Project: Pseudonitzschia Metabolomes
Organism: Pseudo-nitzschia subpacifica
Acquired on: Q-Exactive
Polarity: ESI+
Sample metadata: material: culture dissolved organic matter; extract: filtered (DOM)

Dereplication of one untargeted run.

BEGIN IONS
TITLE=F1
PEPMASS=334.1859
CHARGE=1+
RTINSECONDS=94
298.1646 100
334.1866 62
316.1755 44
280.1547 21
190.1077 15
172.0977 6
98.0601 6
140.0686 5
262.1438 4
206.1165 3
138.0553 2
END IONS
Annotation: Ion C15H28NO7+, likely [M+H]+ of C15H27NO7; structure open.
Peak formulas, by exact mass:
m/z 334.1866 C15H28NO7+ precursor
m/z 316.1755 C15H26NO6+ loss of H2O
m/z 298.1646 C15H24NO5+ loss of 2 H2O
m/z 280.1547 C15H22NO4+ loss of 3 H2O
m/z 190.1077 C8H16NO4+
m/z 172.0977 C8H14NO3+
m/z 98.0601 C5H8NO+

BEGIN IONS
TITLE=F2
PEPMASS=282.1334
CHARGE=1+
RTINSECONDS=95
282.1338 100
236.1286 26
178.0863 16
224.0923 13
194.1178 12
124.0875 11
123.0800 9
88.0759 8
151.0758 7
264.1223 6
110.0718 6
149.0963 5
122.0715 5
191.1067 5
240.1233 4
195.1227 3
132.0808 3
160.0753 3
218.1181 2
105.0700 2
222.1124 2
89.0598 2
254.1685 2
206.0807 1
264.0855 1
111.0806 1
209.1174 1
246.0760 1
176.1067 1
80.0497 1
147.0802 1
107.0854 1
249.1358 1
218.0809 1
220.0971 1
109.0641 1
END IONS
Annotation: Ion C14H20NO5+, likely [M+H]+ of C14H19NO5; structure open.
Peak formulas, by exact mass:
m/z 282.1338 C14H20NO5+ precursor
m/z 240.1233 C12H18NO4+ loss of C2H2O
m/z 236.1286 C13H18NO3+ loss of CH2O2
m/z 224.0923 C11H14NO4+ loss of C3H6O
m/z 222.1124 C12H16NO3+ loss of C2H4O2
m/z 218.1181 C13H16NO2+ loss of CH2O2 + H2O
m/z 209.1174 C12H17O3+ loss of C2H3NO2
m/z 206.0807 C11H12NO3+ loss of C3H8O2
m/z 194.1178 C11H16NO2+ loss of C3H4O3
m/z 191.1067 C12H15O2+ loss of C2H5NO3
m/z 178.0863 C10H12NO2+
m/z 160.0753 C10H10NO+
m/z 151.0758 C9H11O2+
m/z 149.0963 C10H13O+
m/z 132.0808 C9H10N+
m/z 123.0800 C8H11O+
m/z 111.0806 C7H11O+
m/z 105.0700 C8H9+
m/z 89.0598 C4H9O2+
m/z 88.0759 C4H10NO+
Ranked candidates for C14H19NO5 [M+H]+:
CC(=O)C=CC=C(C)C1CNC(C(=O)O)C1CC(=O)O (in silico): 22%
something else: 78%

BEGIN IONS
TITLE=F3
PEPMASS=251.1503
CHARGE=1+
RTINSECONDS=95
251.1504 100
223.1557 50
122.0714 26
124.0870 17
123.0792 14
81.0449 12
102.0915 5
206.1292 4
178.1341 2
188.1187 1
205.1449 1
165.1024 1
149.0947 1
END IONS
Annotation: Ion C12H19N4O2+, likely [M+H]+ of C12H18N4O2; structure open.
Peak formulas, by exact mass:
m/z 251.1504 C12H19N4O2+ precursor
m/z 223.1557 C11H19N4O+ loss of CO
m/z 206.1292 C11H16N3O+ loss of CH3NO
m/z 124.0870 C6H10N3+
m/z 123.0792 C6H9N3+•
m/z 122.0714 C6H8N3+
m/z 102.0915 C5H12NO+
m/z 81.0449 C4H5N2+
Ranked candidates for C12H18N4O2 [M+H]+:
CC(=CCCO)N(C=O)Cc1cnc(C)nc1N: 19%
CCC(=O)C(C)N(C=O)Cc1cnc(C)nc1N (in silico): 9%
something else: 72%

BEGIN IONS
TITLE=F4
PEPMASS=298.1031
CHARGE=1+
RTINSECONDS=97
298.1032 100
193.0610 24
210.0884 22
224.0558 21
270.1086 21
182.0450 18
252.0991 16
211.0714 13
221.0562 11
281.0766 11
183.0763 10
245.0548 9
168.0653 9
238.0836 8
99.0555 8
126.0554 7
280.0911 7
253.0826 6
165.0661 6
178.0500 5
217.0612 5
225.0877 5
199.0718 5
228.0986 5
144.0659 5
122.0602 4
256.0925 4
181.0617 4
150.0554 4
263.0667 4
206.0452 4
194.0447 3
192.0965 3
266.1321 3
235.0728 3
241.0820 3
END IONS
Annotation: Tentative composition C12H16N3O6+.
Peak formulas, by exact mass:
m/z 298.1032 C12H16N3O6+ precursor
m/z 281.0766 C12H13N2O6+ loss of NH3
m/z 270.1086 C11H16N3O5+ loss of CO
m/z 263.0667 C12H11N2O5+ loss of H2O + NH3
m/z 256.0925 C10H14N3O5+ loss of C2H2O
m/z 253.0826 C11H13N2O5+ loss of CH3NO
m/z 252.0991 C11H14N3O4+ loss of CH2O2
m/z 241.0820 C10H13N2O5+ loss of C2H3NO
m/z 228.0986 C9H14N3O4+ loss of C3H2O2
m/z 225.0877 C10H13N2O4+ loss of C2H3NO2
m/z 224.0558 C10H10NO5+ loss of C2H6N2O
m/z 221.0562 C10H9N2O4+ loss of C2H7NO2
m/z 217.0612 C11H9N2O3+ loss of CH7NO3
m/z 211.0714 C9H11N2O4+ loss of C3H5NO2
m/z 210.0884 C9H12N3O3+ loss of C3H4O3
m/z 206.0452 C10H8NO4+ loss of C2H8N2O2
m/z 199.0718 C8H11N2O4+ loss of C4H5NO2
m/z 194.0447 C9H8NO4+
m/z 193.0610 C9H9N2O3+
m/z 183.0763 C8H11N2O3+
m/z 182.0450 C8H8NO4+
m/z 181.0617 C8H9N2O3+
m/z 178.0500 C9H8NO3+
m/z 168.0653 C8H10NO3+
m/z 165.0661 C8H9N2O2+
m/z 150.0554 C8H8NO2+
m/z 144.0659 C6H10NO3+
m/z 126.0554 C6H8NO2+
m/z 122.0602 C7H8NO+
m/z 99.0555 C4H7N2O+

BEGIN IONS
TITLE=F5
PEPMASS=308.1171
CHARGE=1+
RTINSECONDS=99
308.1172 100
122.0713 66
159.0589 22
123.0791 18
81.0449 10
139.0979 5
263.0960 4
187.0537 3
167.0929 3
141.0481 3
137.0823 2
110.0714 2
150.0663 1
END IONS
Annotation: Ion formula C13H18N5O2S+; adduct and structure open.
Peak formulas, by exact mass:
m/z 308.1172 C13H18N5O2S+ precursor
m/z 263.0960 C12H15N4OS+ loss of CH3NO
m/z 187.0537 C7H11N2O2S+
m/z 167.0929 C7H11N4O+
m/z 159.0589 C6H11N2OS+
m/z 141.0481 C6H9N2S+
m/z 139.0979 C6H11N4+
m/z 123.0791 C6H9N3+•
m/z 122.0713 C6H8N3+
m/z 81.0449 C4H5N2+
